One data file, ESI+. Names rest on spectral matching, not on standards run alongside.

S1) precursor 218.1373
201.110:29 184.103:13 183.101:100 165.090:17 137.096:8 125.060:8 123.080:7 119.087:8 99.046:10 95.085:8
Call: Fragments: 183.101 C10H15O3+, 165.090 C10H13O2+, 95.085 C7H11+. C10H20NO4+; most likely C10H16O4 as [M+NH4]+. No structure assigned. Confidence 0.95. tR 2.0 min.
Chance of each structure for C10H16O4 [M+NH4]+: 6,9-dioxo-decanoic acid, CC(=O)CCC(=O)CCCCC(=O)O (0.32); 2-[1-(carboxymethyl)cyclohexyl]acetic acid, O=C(O)CC1(CC(=O)O)CCCCC1 (0.05); not listed (0.63)

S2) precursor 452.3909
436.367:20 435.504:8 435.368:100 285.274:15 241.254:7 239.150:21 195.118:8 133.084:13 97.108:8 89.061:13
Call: Main product ions: 436.367 C23H50NO6+, 435.368 C24H51O6+, 241.254 C16H33O+, 239.150 C10H23O6+. The ion is C24H54NO6+. Confidence 1.00. tR 7.3 min.

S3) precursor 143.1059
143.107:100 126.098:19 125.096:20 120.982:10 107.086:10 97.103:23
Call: Fragment formulas: 125.096 C8H13O+, 107.086 C8H11+, 97.103 C7H13+. C8H15O2+; most likely C8H14O2 as [M+H]+. No structure assigned. Confidence 0.98. tR 1.3 min.
Chance of each structure for C8H14O2 [M+H]+: CCCC1CCCC(=O)O1 (0.16); gamma-Octanolactone, CCCCC1CCC(=O)O1 (0.06); not listed (0.78)

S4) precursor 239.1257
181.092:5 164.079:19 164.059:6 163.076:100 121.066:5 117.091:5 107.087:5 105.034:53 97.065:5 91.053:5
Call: Peaks explained: 163.076 C10H11O2+, 121.066 C8H9O+, 117.091 C6H13O2+, 105.034 C7H5O+, 97.065 C6H9O+, 91.053 C7H7+. C13H19O4+; most likely C13H18O4 as [M+H]+. No structure assigned. Confidence 0.96. tR 4.0 min.
Chance of each structure for C13H18O4 [M+H]+: 1-(2-hydroxypropoxy)propan-2-yl benzoate, CC(O)COCC(C)OC(=O)c1ccccc1 (0.30); 3-(3-hydroxypropoxy)propyl benzoate, O=C(OCCCOCCCO)c1ccccc1 (0.12); 2-(2-hydroxypropoxy)propyl benzoate, CC(O)COC(C)COC(=O)c1ccccc1 (0.06); 1-(1-hydroxypropan-2-yloxy)propan-2-yl benzoate, CC(CO)OCC(C)OC(=O)c1ccccc1 (0.06); 2-(1-hydroxypropan-2-yloxy)propyl benzoate, CC(CO)OC(C)COC(=O)c1ccccc1 (0.03); not listed (0.43)

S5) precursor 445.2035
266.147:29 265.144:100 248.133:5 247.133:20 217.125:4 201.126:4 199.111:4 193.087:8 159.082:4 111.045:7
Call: Main product ions: 265.144 C15H21O4+, 247.133 C15H19O3+. C21H32O10, [M+H]+: OC1C(CO)OC(OC2CC3(C)COC(C)(C2)C3(O)C=CC(C)=CC(=O)O)C(O)C1O or an isomer (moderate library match). tR 2.5 min.

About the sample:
Species: Homo sapiens
Instrument: maXis
Study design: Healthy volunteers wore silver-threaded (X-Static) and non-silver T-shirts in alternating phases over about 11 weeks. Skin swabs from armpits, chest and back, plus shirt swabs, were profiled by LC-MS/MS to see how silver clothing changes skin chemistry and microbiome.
Clinical group: healthy
Method: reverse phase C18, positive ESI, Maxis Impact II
Material: skin swab, lower back
Time: Week 3
Project: Lululemon clothes study
